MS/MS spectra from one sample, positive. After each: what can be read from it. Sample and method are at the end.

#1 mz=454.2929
strong (>30%): 313.2736 [C19H37O3+ loss of C2H8NO4P]
medium (5-30%): 314.2768 282.2790 [C18H36NO+ loss of C3H9O6P]
weak (<5%): 315.2801 283.2847 239.2363 155.0110 98.9849 95.0872 85.1019
-> LPE 16:0, C21H44NO7P, [M+H]+; lysophosphatidylethanolamine by its class-specific fragments. Retention time: 6.4 min.

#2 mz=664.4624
strong (>30%): 647.4355 277.2170 [C18H29O2+] 233.1893 177.1138 165.0907 [C10H13O2+] 133.0860 [C6H13O3+] 89.0603 [C4H9O2+]
medium (5-30%): 664.4630 [precursor] 648.4352 [C33H62NO11+ loss of CH4] 535.3143 321.2441 [C20H33O3+] 309.1926 303.2278 278.2190 259.2054 [C18H27O+] 234.1938 221.1367 209.1171 [C12H17O3+] 191.1062 [C12H15O2+] 178.1219 175.0974 [C8H15O4+] 166.0945 163.1116 [C11H15O+] 149.0957 [C10H13O+] 147.0797 135.0813 [C9H11O+] 134.0914 131.0712 [C6H11O3+] 121.0653 [C8H9O+] 87.0445 [C4H7O2+]
weak (<5%): 661.6331 265.1632 235.1293 199.0926 193.1224 [C12H17O2+] 119.0499 [C8H7O+]
-> Likely formula C34H62O11 ([M+NH4]+, ion C34H66NO11+). Retention time: 6.8 min.
Chance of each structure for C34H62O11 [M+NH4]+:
  0.47 Oxtoxynol-10, CC(C)(C)CC(C)(C)c1ccc(OCCOCCOCCOCCOCCOCCOCCOCCOCCOCCO)cc1
  0.09 CCCCCCCCc1ccc(OCCOCCOCCOCCOCCOCCOCCOCCOCCOCCO)cc1
  0.03 CCCCCC(C)(C)c1ccc(OCCOCCOCCOCCOCCOCCOCCOCCOCCOCCO)cc1
  0.41 none of these

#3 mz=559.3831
strong (>30%): 277.2159 [C18H29O2+] 233.1899 [C16H25O+] 165.0910 [C10H13O2+] 133.0860 [C6H13O3+] 121.0651 [C8H9O+] 89.0603 [C4H9O2+]
medium (5-30%): 278.2192 234.1933 209.1171 [C12H17O3+] 177.1126 [C8H17O4+] 163.1121 [C11H15O+] 149.0961 [C10H13O+] 147.0807 [C10H11O+] 135.0808 [C9H11O+]
weak (<5%): 447.2571 321.2414 321.1821 299.1685 275.2364 259.2057 [C18H27O+] 221.1381 193.1217 191.1063 [C12H15O2+] 167.1058 166.0946 159.1173 150.0679 148.0838 135.1168 134.0894 122.0685 119.0857 119.0495 93.0703 90.0639 87.0448 [C4H7O2+]
-> Likely formula C30H54O9 ([M+H]+, ion C30H55O9+). Retention time: 6.6 min.
Chance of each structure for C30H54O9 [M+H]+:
  0.38 Anapoe-X-114, CC(C)(C)CC(C)(C)c1ccc(OCCOCCOCCOCCOCCOCCOCCOCCO)cc1
  0.15 CCCCCCCCc1ccc(OCCOCCOCCOCCOCCOCCOCCOCCO)cc1
  0.47 none of these

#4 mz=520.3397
strong (>30%): 184.0734 [C5H15NO4P+]
medium (5-30%): 520.3384 [precursor] 185.0770 125.0001 [C2H6O4P+] 104.1076 [C5H14NO+] 86.0968 [C5H12N+]
weak (<5%): 502.3289 [C26H49NO6P+ loss of H2O] 337.2737 258.1124 166.0638
-> LPC 18:2, C26H50NO7P, [M+H]+; lysophosphatidylcholine by its class-specific fragments. Retention time: 6.3 min.

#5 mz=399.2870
strong (>30%): 359.2941 [C24H39O2+ loss of HNaO] 323.2734 [C24H35+ loss of H5NaO3] 163.1484 [C12H19+] 149.1331 [C11H17+] 135.1174 [C10H15+] 121.1013 [C9H13+] 109.1015 [C8H13+] 95.0858 [C7H11+]
medium (5-30%): 360.2967 341.2855 [C24H37O+ loss of H3NaO2] 324.2803 263.1993 [C15H28NaO2+ loss of C9H12O] 249.1833 [C14H26NaO2+ loss of C10H14O] 245.2255 241.1936 235.1681 [C13H24NaO2+ loss of C11H16O] 217.1956 [C16H25+ loss of C8H15NaO3] 213.1633 [C16H21+ loss of C8H19NaO3] 203.1788 199.1478 [C15H19+] 195.1371 191.1796 189.1640 [C14H21+] 177.1655 177.1277 [C12H17O+] 175.1481 [C13H19+] 173.1318 161.1339 159.1182 147.1186 133.1010 [C10H13+] 123.1191 107.0856 [C8H11+] 105.0718 93.0694 81.0707
-> Level 2: Lithocholic acid | C24H40O3 | [M+Na]+ | CC(CCC(=O)O)C1CCC2C3CCC4CC(O)CCC4(C)C3CCC12C. (Lipids and lipid-like molecules / Steroids and steroid derivatives). Retention time: 6.8 min.

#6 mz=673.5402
strong (>30%): 355.2639 [C24H35O2+] 309.2579 [C23H33+]
medium (5-30%): 373.2732 [C24H37O3+] 357.2760 356.2674 338.2563 337.2518 319.2408 310.2617 245.1525 227.1429 [C16H19O+] 215.1815 149.1339 145.1018 [C11H13+]
weak (<5%): 670.4255 637.5180 374.2780 358.2814 339.2663 279.2289 273.1843 265.2524 261.1877 259.1695 247.1678 246.1592 227.1811 201.1621 199.1496 175.1479 163.1471 161.1328 159.1163 147.1147 125.0970 [C8H13O+] 109.1010
-> Likely formula C42H72O6 ([M+H]+, ion C42H73O6+). Likely class: Steroids and steroid derivatives. Retention time: 9.3 min.
Chance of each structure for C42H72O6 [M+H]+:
  0.09 CCCCCCC(O)CCCCCCCCCCC(=O)OC1CCC2(C)C(CCC3C2CC(=O)C2(C)C(C(C)CCC(=O)O)CCC32)C1 (in silico)
  0.07 CCCCCCCCC=CCCCCCCCC(=O)OC1CCC2(C)C(C1)CC(O)C1C2CC(O)C2(C)C(C(C)CCC(=O)O)CCC12
  0.84 none of these

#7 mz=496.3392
strong (>30%): 184.0735 [C5H15NO4P+]
medium (5-30%): 496.3373 [precursor] 493.3121 478.3269 185.0762 125.0000 [C2H6O4P+] 104.1078 [C5H14NO+] 86.0979
weak (<5%): 494.3170 313.2741 [C19H37O3+ loss of C5H14NO4P] 258.1088
-> [M+H]+ of LPC 16:0, C24H50NO7P (rule-based lipid annotation). Retention time: 6.5 min.

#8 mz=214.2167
strong (>30%): 214.2168 [precursor]
medium (5-30%): 116.1070 [C6H14NO+ loss of C7H14] 102.0914 [C5H12NO+ loss of C8H16]
weak (<5%): 130.1227 [C7H16NO+ loss of C6H12] 86.0617
-> Likely formula C13H27NO ([M+H]+, ion C13H28NO+). Likely class: Fatty Acyls. Retention time: 6.4 min.
Chance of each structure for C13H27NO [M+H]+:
  0.36 N-octylpentanamide, CCCCCCCCNC(=O)CCCC
  0.08 N-methyldodecanamide, CCCCCCCCCCCC(=O)NC
  0.07 N-(6-methylheptyl)pentanamide, CCCCC(=O)NCCCCCC(C)C
  0.06 N,N-dimethylundecanamide, CCCCCCCCCCC(=O)N(C)C
  0.03 N-undecylacetamide, CCCCCCCCCCCNC(C)=O (in silico)
  0.40 none of these

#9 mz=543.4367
strong (>30%): 272.2220 [C15H30NO3+] 90.0556 [C3H8NO2+]
medium (5-30%): 273.2252 183.1744 [C12H23O+]
weak (<5%): 254.2111 184.1777 109.1014 95.0860 91.0587
-> Ion formula C30H59N2O6+; adduct and structure open. Likely class: Carboxylic acids and derivatives. Retention time: 6.3 min.

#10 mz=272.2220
strong (>30%): 90.0556 [C3H8NO2+ loss of C12H22O]
medium (5-30%): 109.1016 [C8H13+ loss of C7H17NO3] 95.0861 [C7H11+ loss of C8H19NO3] 85.1020 [C6H13+ loss of C9H17NO3] 81.0705 [C6H9+ loss of C9H21NO3] 71.0865
weak (<5%): 183.1737 123.1173 [C9H15+ loss of C6H15NO3] 91.0591 67.0552
-> Level 2: C15H29NO3 | [M+H]+ | CCCCCCCCCCCC(=O)NC(C)C(=O)O The isomer N-Dodecanoyl-N-methylglycine fits about as well. Retention time: 6.3 min.

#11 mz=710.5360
strong (>30%): 430.2953 [C26H40NO4+] 355.2640 [C24H35O2+] 337.2529 [C24H33O+] 310.2608 309.2580 [C23H33+]
medium (5-30%): 708.1716 707.1782 431.2966 414.3013 [C26H40NO3+] 413.2903 [C23H41O6+] 412.2825 [C23H40O6+•] 356.2672 339.2636 338.2557 320.2476 319.2415 259.1706 [C17H23O2+] 255.1705 246.1545 245.1538 [C16H21O2+] 227.1451 215.1788 213.1650 [C16H21+] 199.1484 [C15H19+] 161.1328 [C12H17+] 159.1190 149.1323 [C11H17+] 147.1161 [C11H15+] 145.1011 [C11H13+] 133.1025
weak (<5%): 708.5114 297.2180 273.1847 [C18H25O2+] 247.1690 [C16H23O2+] 201.1656 123.1190
-> Likely formula C44H71NO6 ([M+H]+, ion C44H72NO6+). Likely class: Steroids and steroid derivatives. Retention time: 9.5 min.
Chance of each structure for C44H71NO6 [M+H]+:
  0.21 CCCCCC=CCC=CCCCCCCCC(=O)OC1CCC2(C)C(CCC3C2CC(=O)C2(C)C(C(C)CCC(=O)NCC(=O)O)CCC32)C1 (in silico)
  0.79 none of these

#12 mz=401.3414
strong (>30%): 137.0606 [C8H9O2+]
medium (5-30%): 191.1062 [C12H15O2+] 177.0915 [C11H13O2+] 163.0757 [C10H11O2+] 138.0646 109.0645 [C7H9O+]
weak (<5%): 327.2249 178.0917 151.0764 [C9H11O2+]
-> Ion formula C27H45O2+; adduct and structure open. Likely class: Prenol lipids. Retention time: 8.2 min.
Chance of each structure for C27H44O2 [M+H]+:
  0.30 CC(=CCCC1(C)CCc2cc(O)cc(C)c2O1)CCCC(C)CCCC(C)C
  0.70 none of these

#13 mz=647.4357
strong (>30%): 277.2161 [C18H29O2+] 233.1901 [C16H25O+] 165.0912 [C10H13O2+] 133.0862 [C6H13O3+] 121.0651 [C8H9O+] 89.0603 [C4H9O2+]
medium (5-30%): 321.2426 [C20H33O3+] 278.2197 259.2054 [C18H27O+] 234.1936 221.1380 [C10H21O5+] 209.1172 [C12H17O3+] 191.1067 [C12H15O2+] 177.1126 [C8H17O4+] 163.1119 [C11H15O+] 149.0963 [C10H13O+] 147.0805 [C10H11O+] 134.0897 131.0706 [C6H11O3+] 87.0449 [C4H7O2+]
weak (<5%): 647.4363 [precursor] 535.3101 343.1958 303.2316 275.2374 [C19H31O+] 235.1328 211.1322 193.1224 178.1161 175.0969 [C8H15O4+] 167.1065 166.0945 148.0843 135.0813 122.0685 119.0496
-> Likely formula C34H62O11 ([M+H]+, ion C34H63O11+). Retention time: 6.6 min.
Chance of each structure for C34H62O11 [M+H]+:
  0.45 Oxtoxynol-10, CC(C)(C)CC(C)(C)c1ccc(OCCOCCOCCOCCOCCOCCOCCOCCOCCOCCO)cc1
  0.10 CCCCCCCCc1ccc(OCCOCCOCCOCCOCCOCCOCCOCCOCCOCCO)cc1
  0.04 CC(C)(C)CC(C)(C)c1ccccc1OCCOCCOCCOCCOCCOCCOCCOCCOCCOCCO
  0.41 none of these

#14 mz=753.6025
strong (>30%): 359.2945 [C24H39O2+]
medium (5-30%): 360.2985 341.2843 [C24H37O+] 323.2731 [C24H35+] 263.2010 [C17H27O2+] 249.1850 [C16H25O2+] 209.1538 [C13H21O2+] 195.1384 [C12H19O2+] 177.1639 [C13H21+] 163.1484 [C12H19+] 149.1330 [C11H17+] 135.1170 [C10H15+]
weak (<5%): 361.3013 342.2868 324.2769 277.2168 245.2266 [C18H29+] 237.1857 235.1690 231.2106 223.1694 [C14H23O2+] 219.1746 217.1956 205.1959 205.1589 203.1803 [C15H23+] 191.1795 189.1641 181.1225 [C11H17O2+] 169.1225 151.1481 151.1126 137.1323 121.1016 109.1009 95.0865
-> Ion formula C48H81O6+; adduct and structure open. Likely class: Steroids and steroid derivatives. Retention time: 6.9 min.

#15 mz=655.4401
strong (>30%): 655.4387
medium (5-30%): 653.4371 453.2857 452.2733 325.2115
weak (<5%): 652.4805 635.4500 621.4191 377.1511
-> No annotation. Retention time: 7.9 min.

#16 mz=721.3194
strong (>30%): 296.1424 268.1477 [C13H22N3OS+ from *C(NC(=O)N(C)Cc1csc(C(C)C)n1)C(C)C] 197.0744 [C9H13N2OS+ from *C(=O)N(C)Cc1csc(C(C)C)n1] 171.0951 [C8H15N2S+ from *N(C)Cc1csc(C(C)C)n1] 140.0530 [C7H10NS+ from *Cc1csc(C(C)C)n1]
medium (5-30%): 426.1837 297.1452 269.1502 250.1588 198.0771 172.0975
weak (<5%): 507.2409 427.1873 382.1949 365.1679 347.1570 [C14H27N4O2S2+] 298.1406 270.1451 [C12H20N3O4+] 266.1335 199.0721 195.0589 173.0917 169.0793 [C8H13N2S+ from *N(C)Cc1csc(C(C)C)n1] 141.0559 98.0064
-> Putatively Ritonavir (C37H48N6O5S2, [M+H]+): O=C(NC(C(=O)NC(Cc1ccccc1)CC(O)C(Cc1ccccc1)NC(=O)OCc1cncs1)C(C)C)N(C)Cc1csc(C(C)C)n1. Class: Organic acids and derivatives / Carboxylic acids and derivatives. Retention time: 6.1 min.

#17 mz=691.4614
strong (>30%): 277.2159 [C18H29O2+] 233.1900 [C16H25O+] 177.1125 [C8H17O4+] 133.0861 [C6H13O3+] 89.0603 [C4H9O2+]
medium (5-30%): 321.2422 [C20H33O3+] 278.2189 259.2051 234.1934 221.1381 [C10H21O5+] 209.1174 [C12H17O3+] 191.1063 [C12H15O2+] 175.0969 [C8H15O4+] 165.0908 [C10H13O2+] 163.1120 [C11H15O+] 149.0960 [C10H13O+] 147.0806 [C10H11O+] 134.0897 131.0703 [C6H11O3+] 121.0651 [C8H9O+] 87.0445 [C4H7O2+]
weak (<5%): 691.4600 [precursor] 387.2215 365.2087 303.2317 275.2366 [C19H31O+] 265.1638 247.2049 235.1329 211.1328 [C12H19O3+] 193.1221 178.1156 167.1069 [C10H15O2+] 166.0946 135.0817 122.0682
-> Likely formula C36H66O12 ([M+H]+, ion C36H67O12+). Retention time: 6.6 min.
Chance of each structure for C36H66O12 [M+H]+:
  0.30 Octoxynol-11, CC(C)(C)CC(C)(C)c1ccc(OCCOCCOCCOCCOCCOCCOCCOCCOCCOCCOCCO)cc1
  0.16 CCCCCCCCc1ccc(OCCOCCOCCOCCOCCOCCOCCOCCOCCOCCOCCO)cc1
  0.54 none of these

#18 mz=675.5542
strong (>30%): 357.2801 [C24H37O2+]
medium (5-30%): 358.2829 339.2686 [C24H35O+] 321.2591 [C24H33+] 311.2750 [C23H35+] 283.2628 [C18H35O2+] 275.1990 265.2537 [C18H33O+] 261.1842 247.2417 [C18H31+] 247.1672 215.1774 201.1630 193.1218 [C12H17O2+] 161.1333 [C12H17+] 149.1315 135.1169 [C10H15+]
weak (<5%): 359.2854 359.1514 340.2755 276.2071 266.2549 249.1849 248.1788 243.2112 [C18H27+] 229.1935 222.1570 221.1530 203.1811 195.1370 175.1504 167.1089 163.1479 147.1191 121.1018 109.1002
-> Ion formula C42H75O6+; adduct and structure open. Likely class: Steroids and steroid derivatives. Retention time: 9.6 min.

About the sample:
Species: Homo sapiens
MS platform: maXis
Preparation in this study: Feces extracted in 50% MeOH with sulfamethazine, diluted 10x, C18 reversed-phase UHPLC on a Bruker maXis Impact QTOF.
Treatment: with buffer
Clinical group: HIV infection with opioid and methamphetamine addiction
Method: C18 RP-UHPLC, Bruker maXis Impact
Material: feces
Extract: 50% methanol
Dataset: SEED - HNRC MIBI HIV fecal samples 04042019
Keywords: CMI, SEED, HIV, fecal, Human
MassIVE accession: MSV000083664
